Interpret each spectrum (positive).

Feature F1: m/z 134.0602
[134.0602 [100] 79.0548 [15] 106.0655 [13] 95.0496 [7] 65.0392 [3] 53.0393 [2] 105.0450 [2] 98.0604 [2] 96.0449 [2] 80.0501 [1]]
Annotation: Fragment formulas: 106.0655 C7H8N+, 96.0449 C5H6NO+, 95.0496 C6H7O+, 79.0548 C6H7+, 65.0392 C5H5+, 53.0393 C4H5+. The ion is C8H8NO+. May be an in-source fragment. Retention 0.3 min.

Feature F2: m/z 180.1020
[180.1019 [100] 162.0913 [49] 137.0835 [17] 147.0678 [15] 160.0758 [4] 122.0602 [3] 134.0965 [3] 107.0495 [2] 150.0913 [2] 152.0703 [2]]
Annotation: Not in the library, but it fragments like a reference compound (CCCNc1ccc(OC)cc1) offset by +13.9793 = +O -H2. Likely C10H13NO2, observed as [M+H]+. Treat the relationship as a lead only. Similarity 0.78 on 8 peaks. Retention 0.3 min.

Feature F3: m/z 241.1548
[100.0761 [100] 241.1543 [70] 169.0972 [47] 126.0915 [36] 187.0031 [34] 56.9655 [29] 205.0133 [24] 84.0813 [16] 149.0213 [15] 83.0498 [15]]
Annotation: Assigned ions: 169.0972 C8H13N2O2+, 126.0915 C7H12NO+, 100.0761 C5H10NO+. The ion is C12H21N2O3+. Retention 0.3 min.

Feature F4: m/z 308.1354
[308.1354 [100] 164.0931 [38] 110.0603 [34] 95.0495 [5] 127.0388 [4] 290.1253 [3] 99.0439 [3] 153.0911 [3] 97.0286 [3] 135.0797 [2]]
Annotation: Main product ions: 164.0931 C7H10N5+, 127.0388 C6H7O3+, 110.0603 C6H8NO+, 95.0495 C6H7O+. Tentative composition C13H18N5O4+. Retention 0.3 min.

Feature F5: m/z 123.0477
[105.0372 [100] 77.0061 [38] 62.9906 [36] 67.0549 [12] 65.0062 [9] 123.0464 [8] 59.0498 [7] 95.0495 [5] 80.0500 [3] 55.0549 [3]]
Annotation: Peaks explained: 105.0372 C4H9OS+, 77.0061 C2H5OS+, 62.9906 CH3OS+. Likely formula C4H10O2S ([M+H]+, ion C4H11O2S+). Retention 0.3 min.
Chance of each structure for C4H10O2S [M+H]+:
  9% 3-methylsulfinylpropan-1-ol, C[S+]([O-])CCCO (in silico)
  3% Thiodiglycol, OCCSCCO
  88% not listed

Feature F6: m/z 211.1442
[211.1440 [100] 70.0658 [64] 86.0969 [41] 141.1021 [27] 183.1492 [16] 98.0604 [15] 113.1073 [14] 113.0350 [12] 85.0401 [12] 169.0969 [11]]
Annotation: Main product ions: 141.1021 C7H13N2O+, 86.0969 C5H12N+, 70.0658 C4H8N+. Likely formula C11H18N2O2 ([M+H]+, ion C11H19N2O2+). Likely class: Carboxylic acids and derivatives. Retention 0.3 min.
Chance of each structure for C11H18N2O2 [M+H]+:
  22% Cyclo(proline-leucine), CC(C)CC1NC(=O)C2CCCN2C1=O
  78% not listed

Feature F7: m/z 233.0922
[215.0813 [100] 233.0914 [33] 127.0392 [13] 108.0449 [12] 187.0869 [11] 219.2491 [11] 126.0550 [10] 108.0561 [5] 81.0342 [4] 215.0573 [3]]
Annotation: Assigned ions: 215.0813 C12H11N2O2+, 127.0392 C6H7O3+. Likely formula C12H12N2O3 ([M+H]+, ion C12H13N2O3+). Retention 0.4 min.
Chance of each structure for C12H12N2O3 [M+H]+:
  19% 4-(4-oxo-3,4-dihydroquinazolin-2-yl)butanoic acid, O=C(O)CCCc1nc2ccccc2c(=O)[nH]1
  81% not listed

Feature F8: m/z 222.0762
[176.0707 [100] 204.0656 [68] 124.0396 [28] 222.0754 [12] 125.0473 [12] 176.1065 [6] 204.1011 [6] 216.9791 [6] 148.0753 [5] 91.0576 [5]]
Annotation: Peaks explained: 204.0656 C11H10NO3+, 176.0707 C10H10NO2+. Likely formula C11H11NO4 ([M+H]+, ion C11H12NO4+). Retention 0.4 min.

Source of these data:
Listed for the study as a whole: Botrytis cinerea, Bacillus subtilis
Mass spectrometer: Q Exactive HF
Method: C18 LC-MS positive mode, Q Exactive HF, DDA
Project: Botrytis-Bacillus - Interaction
